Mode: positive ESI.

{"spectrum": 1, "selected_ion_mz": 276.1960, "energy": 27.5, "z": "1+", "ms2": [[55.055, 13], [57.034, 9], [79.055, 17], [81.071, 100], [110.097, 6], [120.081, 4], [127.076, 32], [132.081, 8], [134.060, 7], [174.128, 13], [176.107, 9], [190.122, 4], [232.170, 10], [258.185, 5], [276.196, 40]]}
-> Ion formula C17H26NO2+; adduct and structure open.
Assigned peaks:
- 276.196 = C17H26NO2+ precursor
- 258.185 = C17H24NO+ loss of H2O
- 232.170 = C15H22NO+ loss of C2H4O
- 190.122 = C12H16NO+ loss of C5H10O
- 176.107 = C11H14NO+ loss of C6H12O
- 174.128 = C12H16N+ loss of C5H10O2
- 134.060 = C8H8NO+ loss of C9H18O
- 132.081 = C9H10N+ loss of C8H16O2
- 127.076 = C7H11O2+ loss of C10H15N
- 120.081 = C8H10N+ loss of C9H16O2
- 110.097 = C7H12N+ loss of C10H14O2
- 81.071 = C6H9+ loss of C11H17NO2
- 79.055 = C6H7+ loss of C11H19NO2
- 57.034 = C3H5O+
- 55.055 = C4H7+

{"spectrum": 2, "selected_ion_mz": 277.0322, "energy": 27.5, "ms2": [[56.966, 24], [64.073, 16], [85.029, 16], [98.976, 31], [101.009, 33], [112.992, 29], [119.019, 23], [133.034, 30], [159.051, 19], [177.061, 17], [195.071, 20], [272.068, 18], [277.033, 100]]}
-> Not annotated.

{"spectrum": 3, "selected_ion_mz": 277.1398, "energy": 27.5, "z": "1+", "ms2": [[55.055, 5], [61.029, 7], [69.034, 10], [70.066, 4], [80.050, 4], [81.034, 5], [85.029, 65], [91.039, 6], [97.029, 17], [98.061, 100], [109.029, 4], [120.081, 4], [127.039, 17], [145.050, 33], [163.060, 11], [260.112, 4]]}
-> Ion C11H21N2O6+, likely [M+NH4]+ of C11H17NO6; structure open.
Assigned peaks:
- 163.060 = C6H11O5+ loss of C5H10N2O
- 145.050 = C6H9O4+ loss of C5H12N2O2
- 127.039 = C6H7O3+ loss of C5H14N2O3
- 120.081 = C8H10N+ loss of C3H11NO6
- 109.029 = C6H5O2+ loss of C5H16N2O4
- 98.061 = C5H8NO+ loss of C6H13NO5
- 97.029 = C5H5O2+ loss of C6H16N2O4
- 91.039 = C3H7O3+ loss of C8H14N2O3
- 85.029 = C4H5O2+ loss of C7H16N2O4
- 81.034 = C5H5O+ loss of C6H16N2O5
- 80.050 = C5H6N+ loss of C6H15NO6
- 70.066 = C4H8N+
- 69.034 = C4H5O+
- 61.029 = C2H5O2+
- 55.055 = C4H7+

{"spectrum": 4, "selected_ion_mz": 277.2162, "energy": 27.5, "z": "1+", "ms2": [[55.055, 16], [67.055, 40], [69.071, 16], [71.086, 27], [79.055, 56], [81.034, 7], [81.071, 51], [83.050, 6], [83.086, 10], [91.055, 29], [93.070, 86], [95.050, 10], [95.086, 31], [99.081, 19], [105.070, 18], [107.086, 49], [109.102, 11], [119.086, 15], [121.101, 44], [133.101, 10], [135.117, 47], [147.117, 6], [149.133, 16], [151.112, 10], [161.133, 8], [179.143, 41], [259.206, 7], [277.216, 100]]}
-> Ion formula C18H29O2+; adduct and structure open.
Assigned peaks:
- 277.216 = C18H29O2+ precursor
- 259.206 = C18H27O+ loss of H2O
- 179.143 = C12H19O+ loss of C6H10O
- 161.133 = C12H17+ loss of C6H12O2
- 151.112 = C10H15O+ loss of C8H14O
- 149.133 = C11H17+ loss of C7H12O2
- 147.117 = C11H15+ loss of C7H14O2
- 135.117 = C10H15+ loss of C8H14O2
- 133.101 = C10H13+ loss of C8H16O2
- 121.101 = C9H13+ loss of C9H16O2
- 119.086 = C9H11+ loss of C9H18O2
- 109.102 = C8H13+ loss of C10H16O2
- 107.086 = C8H11+ loss of C10H18O2
- 105.070 = C8H9+ loss of C10H20O2
- 99.081 = C6H11O+ loss of C12H18O
- 95.086 = C7H11+ loss of C11H18O2
- 95.050 = C6H7O+ loss of C12H22O
- 93.070 = C7H9+ loss of C11H20O2
- 91.055 = C7H7+ loss of C11H22O2
- 83.086 = C6H11+ loss of C12H18O2
- 83.050 = C5H7O+ loss of C13H22O
- 81.071 = C6H9+ loss of C12H20O2
- 81.034 = C5H5O+ loss of C13H24O
- 79.055 = C6H7+ loss of C12H22O2
- 71.086 = C5H11+
- 69.071 = C5H9+
- 67.055 = C5H7+
- 55.055 = C4H7+

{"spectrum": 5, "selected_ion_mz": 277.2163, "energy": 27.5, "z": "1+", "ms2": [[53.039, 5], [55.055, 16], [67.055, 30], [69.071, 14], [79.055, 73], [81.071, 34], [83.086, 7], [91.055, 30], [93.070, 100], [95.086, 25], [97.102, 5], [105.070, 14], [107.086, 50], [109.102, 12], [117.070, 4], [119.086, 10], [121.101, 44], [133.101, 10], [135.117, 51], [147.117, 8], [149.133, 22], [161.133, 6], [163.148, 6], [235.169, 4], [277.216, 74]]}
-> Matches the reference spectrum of FA 18:3;O: C18H30O3, ion [M+H-H2O]+.
Assigned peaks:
- 277.216 = C18H29O2+ precursor
- 235.169 = C15H23O2+ loss of C3H6
- 163.148 = C12H19+ loss of C6H10O2
- 161.133 = C12H17+ loss of C6H12O2
- 149.133 = C11H17+ loss of C7H12O2
- 147.117 = C11H15+ loss of C7H14O2
- 135.117 = C10H15+ loss of C8H14O2
- 133.101 = C10H13+ loss of C8H16O2
- 121.101 = C9H13+ loss of C9H16O2
- 119.086 = C9H11+ loss of C9H18O2
- 117.070 = C9H9+ loss of C9H20O2
- 109.102 = C8H13+ loss of C10H16O2
- 107.086 = C8H11+ loss of C10H18O2
- 105.070 = C8H9+ loss of C10H20O2
- 97.102 = C7H13+ loss of C11H16O2
- 95.086 = C7H11+ loss of C11H18O2
- 93.070 = C7H9+ loss of C11H20O2
- 91.055 = C7H7+ loss of C11H22O2
- 83.086 = C6H11+ loss of C12H18O2
- 81.071 = C6H9+ loss of C12H20O2
- 79.055 = C6H7+ loss of C12H22O2
- 69.071 = C5H9+
- 67.055 = C5H7+
- 55.055 = C4H7+

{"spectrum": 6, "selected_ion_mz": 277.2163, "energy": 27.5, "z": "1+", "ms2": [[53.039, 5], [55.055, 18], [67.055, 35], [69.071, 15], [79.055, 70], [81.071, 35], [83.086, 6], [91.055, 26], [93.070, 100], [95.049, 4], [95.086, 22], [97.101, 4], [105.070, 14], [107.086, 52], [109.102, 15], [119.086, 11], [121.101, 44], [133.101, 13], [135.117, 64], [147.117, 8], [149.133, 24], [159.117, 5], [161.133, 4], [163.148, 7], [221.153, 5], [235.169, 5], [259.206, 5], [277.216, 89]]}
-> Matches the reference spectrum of FA 18:3;O: C18H30O3, ion [M+H-H2O]+.
Assigned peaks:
- 277.216 = C18H29O2+ precursor
- 259.206 = C18H27O+ loss of H2O
- 235.169 = C15H23O2+ loss of C3H6
- 163.148 = C12H19+ loss of C6H10O2
- 161.133 = C12H17+ loss of C6H12O2
- 159.117 = C12H15+ loss of C6H14O2
- 149.133 = C11H17+ loss of C7H12O2
- 147.117 = C11H15+ loss of C7H14O2
- 135.117 = C10H15+ loss of C8H14O2
- 133.101 = C10H13+ loss of C8H16O2
- 121.101 = C9H13+ loss of C9H16O2
- 119.086 = C9H11+ loss of C9H18O2
- 109.102 = C8H13+ loss of C10H16O2
- 107.086 = C8H11+ loss of C10H18O2
- 105.070 = C8H9+ loss of C10H20O2
- 97.101 = C7H13+ loss of C11H16O2
- 95.086 = C7H11+ loss of C11H18O2
- 95.049 = C6H7O+ loss of C12H22O
- 93.070 = C7H9+ loss of C11H20O2
- 91.055 = C7H7+ loss of C11H22O2
- 83.086 = C6H11+ loss of C12H18O2
- 81.071 = C6H9+ loss of C12H20O2
- 79.055 = C6H7+ loss of C12H22O2
- 69.071 = C5H9+
- 67.055 = C5H7+
- 55.055 = C4H7+

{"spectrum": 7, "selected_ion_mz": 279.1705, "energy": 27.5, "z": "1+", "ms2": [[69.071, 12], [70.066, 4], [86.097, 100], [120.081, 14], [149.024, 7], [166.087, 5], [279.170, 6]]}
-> Ion C15H23N2O3+, likely [M+H]+ of C15H22N2O3; structure open.
Ranked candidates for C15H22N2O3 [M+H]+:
- H-Ile-Phe, CCC(C)C(N)C(=O)NC(Cc1ccccc1)C(=O)O 17%
- H-Leu-Phe-OH, CC(C)CC(N)C(=O)NC(Cc1ccccc1)C(=O)O 6%
- something else 77%
Assigned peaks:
- 279.170 = C15H23N2O3+ precursor
- 166.087 = C9H12NO2+ loss of C6H11NO
- 149.024 = C8H5O3+ loss of C7H18N2
- 120.081 = C8H10N+ loss of C7H13NO3
- 86.097 = C5H12N+ loss of C10H11NO3
- 70.066 = C4H8N+
- 69.071 = C5H9+

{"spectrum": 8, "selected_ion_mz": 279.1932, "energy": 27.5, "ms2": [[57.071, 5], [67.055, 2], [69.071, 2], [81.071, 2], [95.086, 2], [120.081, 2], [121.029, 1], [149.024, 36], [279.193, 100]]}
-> Unassigned.

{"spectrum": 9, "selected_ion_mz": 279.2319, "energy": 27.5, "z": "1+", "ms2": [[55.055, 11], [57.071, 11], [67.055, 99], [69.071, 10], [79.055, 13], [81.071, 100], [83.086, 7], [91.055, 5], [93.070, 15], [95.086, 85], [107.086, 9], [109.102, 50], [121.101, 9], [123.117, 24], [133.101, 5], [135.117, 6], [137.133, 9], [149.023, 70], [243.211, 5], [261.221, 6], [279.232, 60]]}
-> Ion formula C18H31O2+; adduct and structure open. Likely class: Fatty Acyls.
Assigned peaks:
- 279.232 = C18H31O2+ precursor
- 261.221 = C18H29O+ loss of H2O
- 243.211 = C18H27+ loss of 2 H2O
- 137.133 = C10H17+ loss of C8H14O2
- 135.117 = C10H15+ loss of C8H16O2
- 133.101 = C10H13+ loss of C8H18O2
- 123.117 = C9H15+ loss of C9H16O2
- 121.101 = C9H13+ loss of C9H18O2
- 109.102 = C8H13+ loss of C10H18O2
- 107.086 = C8H11+ loss of C10H20O2
- 95.086 = C7H11+ loss of C11H20O2
- 93.070 = C7H9+ loss of C11H22O2
- 91.055 = C7H7+ loss of C11H24O2
- 83.086 = C6H11+ loss of C12H20O2
- 81.071 = C6H9+ loss of C12H22O2
- 79.055 = C6H7+
- 69.071 = C5H9+
- 67.055 = C5H7+
- 57.071 = C4H9+
- 55.055 = C4H7+

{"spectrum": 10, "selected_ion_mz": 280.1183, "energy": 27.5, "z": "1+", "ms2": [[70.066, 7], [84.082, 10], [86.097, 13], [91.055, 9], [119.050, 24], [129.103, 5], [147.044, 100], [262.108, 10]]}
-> Ion C14H18NO5+, likely [M+H]+ of C14H17NO5; structure open.
Assigned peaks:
- 262.108 = C14H16NO4+ loss of H2O
- 147.044 = C9H7O2+ loss of C5H11NO3
- 119.050 = C8H7O+ loss of C6H11NO4
- 91.055 = C7H7+ loss of C7H11NO5
- 86.097 = C5H12N+ loss of C9H6O5
- 84.082 = C5H10N+ loss of C9H8O5
- 70.066 = C4H8N+

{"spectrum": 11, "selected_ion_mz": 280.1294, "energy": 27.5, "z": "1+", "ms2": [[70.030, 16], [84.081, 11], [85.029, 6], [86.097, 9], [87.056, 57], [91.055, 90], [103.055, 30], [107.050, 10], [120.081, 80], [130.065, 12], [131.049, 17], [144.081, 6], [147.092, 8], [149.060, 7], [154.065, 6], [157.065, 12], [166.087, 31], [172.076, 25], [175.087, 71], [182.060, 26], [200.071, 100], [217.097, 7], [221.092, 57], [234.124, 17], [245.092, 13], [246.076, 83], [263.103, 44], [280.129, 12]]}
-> Putatively asparaginyl-phenylalanine (C13H17N3O4, [M+H]+): NC(=O)CC(N)C(=O)NC(Cc1ccccc1)C(=O)O. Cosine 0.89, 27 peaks.
Assigned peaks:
- 280.129 = C13H18N3O4+ precursor
- 263.103 = C13H15N2O4+ loss of NH3
- 245.092 = C13H13N2O3+ loss of H2O + NH3
- 234.124 = C12H16N3O2+ loss of CH2O2
- 221.092 = C11H13N2O3+ (*C(N)C(=O)NC(Cc1ccccc1)C(=O)O)
- 217.097 = C12H13N2O2+ loss of CH5NO2
- 200.071 = C12H10NO2+ loss of CH8N2O2
- 182.060 = C12H8NO+ loss of CH10N2O3
- 175.087 = C10H11N2O+ loss of C3H7NO3
- 172.076 = C11H10NO+ loss of C2H8N2O3
- 166.087 = C9H12NO2+ (*NC(Cc1ccccc1)C(=O)O)
- 157.065 = C11H9O+ loss of C2H9N3O3
- 149.060 = C9H9O2+ (*C(Cc1ccccc1)C(=O)O)
- 131.049 = C9H7O+ loss of C4H11N3O3
- 130.065 = C9H8N+ loss of C4H10N2O4
- 120.081 = C8H10N+ phenylalanine immonium
- 107.050 = C7H7O+ loss of C6H11N3O3
- 103.055 = C8H7+ loss of C5H11N3O4
- 91.055 = C7H7+ benzyl/tropylium
- 87.056 = C3H7N2O+ loss of C10H11NO3
- 86.097 = C5H12N+ loss of C8H6N2O4

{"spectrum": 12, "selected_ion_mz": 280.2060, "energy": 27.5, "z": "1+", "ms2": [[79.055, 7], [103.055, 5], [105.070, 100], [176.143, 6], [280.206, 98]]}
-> Ion formula C20H26N+; adduct and structure open.
Assigned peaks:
- 280.206 = C20H26N+ precursor
- 176.143 = C12H18N+ loss of C8H8
- 105.070 = C8H9+ loss of C12H17N
- 103.055 = C8H7+ loss of C12H19N
- 79.055 = C6H7+

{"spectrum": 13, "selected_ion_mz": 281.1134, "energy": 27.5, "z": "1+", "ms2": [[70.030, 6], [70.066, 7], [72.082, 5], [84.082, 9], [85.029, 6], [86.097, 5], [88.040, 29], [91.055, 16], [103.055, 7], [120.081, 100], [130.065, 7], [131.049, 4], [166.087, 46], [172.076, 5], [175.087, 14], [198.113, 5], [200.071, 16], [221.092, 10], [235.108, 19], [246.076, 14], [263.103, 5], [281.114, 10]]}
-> Level 2: Asp-Phe | C13H16N2O5 | [M+H]+ | NC(CC(=O)O)C(=O)NC(Cc1ccccc1)C(=O)O. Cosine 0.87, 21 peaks.
Assigned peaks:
- 281.114 = C13H17N2O5+ precursor
- 263.103 = C13H15N2O4+ loss of H2O
- 246.076 = C13H12NO4+ loss of H2O + NH3
- 235.108 = C12H15N2O3+ loss of CH2O2
- 221.092 = C11H13N2O3+ (*C(N)C(=O)NC(Cc1ccccc1)C(=O)O)
- 200.071 = C12H10NO2+ loss of CH7NO3
- 175.087 = C10H11N2O+ loss of C3H6O4
- 172.076 = C11H10NO+ loss of C2H7NO4
- 166.087 = C9H12NO2+ (*NC(Cc1ccccc1)C(=O)O)
- 131.049 = C9H7O+ loss of C4H10N2O4
- 130.065 = C9H8N+ loss of C4H9NO5
- 120.081 = C8H10N+ phenylalanine immonium
- 103.055 = C8H7+ loss of C5H10N2O5
- 91.055 = C7H7+ benzyl/tropylium
- 88.040 = C3H6NO2+ loss of C10H11NO3
- 70.030 = C3H4NO+

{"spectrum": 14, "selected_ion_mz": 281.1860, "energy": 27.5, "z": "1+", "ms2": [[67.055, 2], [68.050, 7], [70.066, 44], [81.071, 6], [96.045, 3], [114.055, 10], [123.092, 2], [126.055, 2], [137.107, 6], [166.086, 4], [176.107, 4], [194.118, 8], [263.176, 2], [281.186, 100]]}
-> Ion formula C15H25N2O3+; adduct and structure open.
Assigned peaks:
- 281.186 = C15H25N2O3+ precursor
- 263.176 = C15H23N2O2+ loss of H2O
- 194.118 = C11H16NO2+ loss of C4H9NO
- 176.107 = C11H14NO+ loss of C4H11NO2
- 166.086 = C9H12NO2+ loss of C6H13NO
- 137.107 = C8H13N2+ loss of C7H12O3
- 126.055 = C6H8NO2+ loss of C9H17NO
- 123.092 = C7H11N2+ loss of C8H14O3
- 114.055 = C5H8NO2+ loss of C10H17NO
- 96.045 = C5H6NO+ loss of C10H19NO2
- 81.071 = C6H9+
- 70.066 = C4H8N+
- 68.050 = C4H6N+
- 67.055 = C5H7+

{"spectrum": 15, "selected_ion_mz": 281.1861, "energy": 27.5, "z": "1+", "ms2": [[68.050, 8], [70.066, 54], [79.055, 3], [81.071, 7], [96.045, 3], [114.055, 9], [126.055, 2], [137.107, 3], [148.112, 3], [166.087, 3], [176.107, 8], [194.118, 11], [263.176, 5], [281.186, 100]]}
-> Ion formula C15H25N2O3+; adduct and structure open.
Assigned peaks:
- 281.186 = C15H25N2O3+ precursor
- 263.176 = C15H23N2O2+ loss of H2O
- 194.118 = C11H16NO2+ loss of C4H9NO
- 176.107 = C11H14NO+ loss of C4H11NO2
- 166.087 = C9H12NO2+ loss of C6H13NO
- 148.112 = C10H14N+ loss of C5H11NO3
- 137.107 = C8H13N2+ loss of C7H12O3
- 126.055 = C6H8NO2+ loss of C9H17NO
- 114.055 = C5H8NO2+ loss of C10H17NO
- 96.045 = C5H6NO+ loss of C10H19NO2
- 81.071 = C6H9+
- 79.055 = C6H7+
- 70.066 = C4H8N+
- 68.050 = C4H6N+

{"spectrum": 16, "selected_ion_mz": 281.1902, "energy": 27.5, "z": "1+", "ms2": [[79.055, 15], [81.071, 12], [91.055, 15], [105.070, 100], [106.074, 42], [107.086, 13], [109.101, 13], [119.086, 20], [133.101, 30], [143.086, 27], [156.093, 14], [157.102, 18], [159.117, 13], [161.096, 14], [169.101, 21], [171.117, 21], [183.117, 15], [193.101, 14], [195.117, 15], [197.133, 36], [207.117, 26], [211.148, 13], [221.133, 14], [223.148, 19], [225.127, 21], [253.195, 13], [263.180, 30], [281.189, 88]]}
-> Ion formula C20H25O+; adduct and structure open.
Ranked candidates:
- CC(C=CC=C(C)C=Cc1c(C)ccc(C)c1C)=CC=O as [M+H]+ 30%
- CC(C=CC1=C(C)C(=O)C=CC1(C)C)=CC=CC(C)=CCO as [M+H-H2O]+ 4%
- something else 66%
Assigned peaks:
- 281.189 = C20H25O+ precursor
- 263.180 = C20H23+ loss of H2O
- 253.195 = C19H25+ loss of CO
- 225.127 = C16H17O+ loss of C4H8
- 223.148 = C17H19+ loss of C3H6O
- 221.133 = C17H17+ loss of C3H8O
- 211.148 = C16H19+ loss of C4H6O
- 207.117 = C16H15+ loss of C4H10O
- 197.133 = C15H17+ loss of C5H8O
- 195.117 = C15H15+ loss of C5H10O
- 193.101 = C15H13+ loss of C5H12O
- 183.117 = C14H15+ loss of C6H10O
- 171.117 = C13H15+ loss of C7H10O
- 169.101 = C13H13+ loss of C7H12O
- 161.096 = C11H13O+ loss of C9H12
- 159.117 = C12H15+ loss of C8H10O
- 157.102 = C12H13+ loss of C8H12O
- 156.093 = C12H12+•
- 143.086 = C11H11+ loss of C9H14O
- 133.101 = C10H13+ loss of C10H12O
- 119.086 = C9H11+ loss of C11H14O
- 109.101 = C8H13+ loss of C12H12O
- 107.086 = C8H11+ loss of C12H14O
- 105.070 = C8H9+ loss of C12H16O
- 91.055 = C7H7+ loss of C13H18O
- 81.071 = C6H9+
- 79.055 = C6H7+

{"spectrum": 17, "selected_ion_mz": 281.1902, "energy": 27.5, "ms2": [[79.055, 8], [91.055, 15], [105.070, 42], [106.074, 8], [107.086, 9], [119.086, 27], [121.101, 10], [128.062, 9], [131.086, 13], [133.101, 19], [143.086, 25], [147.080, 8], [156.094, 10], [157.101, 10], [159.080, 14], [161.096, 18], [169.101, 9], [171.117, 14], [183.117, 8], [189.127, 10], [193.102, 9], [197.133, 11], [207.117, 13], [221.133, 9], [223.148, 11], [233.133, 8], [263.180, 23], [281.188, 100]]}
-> Unassigned.

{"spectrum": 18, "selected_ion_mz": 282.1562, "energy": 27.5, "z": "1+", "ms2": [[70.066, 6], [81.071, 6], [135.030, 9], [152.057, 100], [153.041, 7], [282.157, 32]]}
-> Ion C12H20N5O3+, likely [M+H]+ of C12H19N5O3; structure open.
Assigned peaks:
- 282.157 = C12H20N5O3+ precursor
- 153.041 = C5H5N4O2+ loss of C7H15NO
- 152.057 = C5H6N5O+ loss of C7H14O2
- 135.030 = C5H3N4O+ loss of C7H17NO2
- 81.071 = C6H9+
- 70.066 = C4H8N+

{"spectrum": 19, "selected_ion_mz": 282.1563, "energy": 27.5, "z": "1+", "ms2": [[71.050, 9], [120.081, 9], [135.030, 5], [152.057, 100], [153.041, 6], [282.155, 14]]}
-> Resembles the [M+H]+ spectrum of Omaciclovir (Nc1nc(=O)c2ncn(CC(CO)CCO)c2[nH]1, m/z 254.1248); the precursor differs by +C2H4. Ion C12H20N5O3+, neutral C12H19N5O3. The formula is firmer than the structure.
Assigned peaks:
- 282.155 = C12H20N5O3+ precursor
- 153.041 = C5H5N4O2+ loss of C7H15NO
- 152.057 = C5H6N5O+ loss of C7H14O2
- 135.030 = C5H3N4O+ loss of C7H17NO2
- 71.050 = C4H7O+

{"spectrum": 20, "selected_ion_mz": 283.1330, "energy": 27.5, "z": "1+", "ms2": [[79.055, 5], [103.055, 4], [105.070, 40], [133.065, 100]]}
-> Ion formula C18H19O3+; adduct and structure open.
Ranked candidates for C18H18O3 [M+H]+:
- (2-ethylbenzoyl) 2-ethylbenzoate, CCc1ccccc1C(=O)OC(=O)c1ccccc1CC 28%
- something else 72%
Assigned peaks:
- 133.065 = C9H9O+ loss of C9H10O2
- 105.070 = C8H9+ loss of C10H10O3
- 103.055 = C8H7+ loss of C10H12O3
- 79.055 = C6H7+

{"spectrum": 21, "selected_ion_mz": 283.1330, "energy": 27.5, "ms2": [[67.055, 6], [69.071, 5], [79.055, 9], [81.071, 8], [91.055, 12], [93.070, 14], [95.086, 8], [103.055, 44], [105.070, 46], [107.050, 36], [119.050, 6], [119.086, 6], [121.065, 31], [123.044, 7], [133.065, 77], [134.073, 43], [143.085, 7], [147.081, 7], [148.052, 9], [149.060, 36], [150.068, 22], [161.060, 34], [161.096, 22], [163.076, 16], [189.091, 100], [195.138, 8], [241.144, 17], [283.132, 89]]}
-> Unknown.

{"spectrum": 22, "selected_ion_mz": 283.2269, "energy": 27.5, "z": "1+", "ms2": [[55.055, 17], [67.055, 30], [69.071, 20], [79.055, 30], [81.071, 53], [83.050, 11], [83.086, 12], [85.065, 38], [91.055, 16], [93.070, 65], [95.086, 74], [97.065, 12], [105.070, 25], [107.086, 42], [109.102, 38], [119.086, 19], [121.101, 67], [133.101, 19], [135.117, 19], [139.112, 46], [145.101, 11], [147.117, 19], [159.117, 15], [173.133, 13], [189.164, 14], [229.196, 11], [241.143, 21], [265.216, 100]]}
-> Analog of FA 18:3;O; mass difference -12.0000, -C. Ion C17H31O3+, neutral C17H30O3. The scaffold is a hypothesis.
Assigned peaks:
- 265.216 = C17H29O2+ loss of H2O
- 147.117 = C11H15+ loss of C6H16O3
- 145.101 = C11H13+ loss of C6H18O3
- 139.112 = C9H15O+ loss of C8H16O2
- 135.117 = C10H15+ loss of C7H16O3
- 133.101 = C10H13+ loss of C7H18O3
- 121.101 = C9H13+ loss of C8H18O3
- 119.086 = C9H11+ loss of C8H20O3
- 109.102 = C8H13+ loss of C9H18O3
- 107.086 = C8H11+ loss of C9H20O3
- 105.070 = C8H9+ loss of C9H22O3
- 97.065 = C6H9O+ loss of C11H22O2
- 95.086 = C7H11+ loss of C10H20O3
- 93.070 = C7H9+ loss of C10H22O3
- 91.055 = C7H7+ loss of C10H24O3
- 85.065 = C5H9O+ loss of C12H22O2
- 83.086 = C6H11+
- 83.050 = C5H7O+
- 81.071 = C6H9+
- 79.055 = C6H7+
- 69.071 = C5H9+
- 67.055 = C5H7+
- 55.055 = C4H7+

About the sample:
Species named by the depositors: Sedum alfredii
Mass spectrometer: Q Exactive
Dataset: Reference metabolome of Sedum alfredii, several tissues, redundant spectra removed
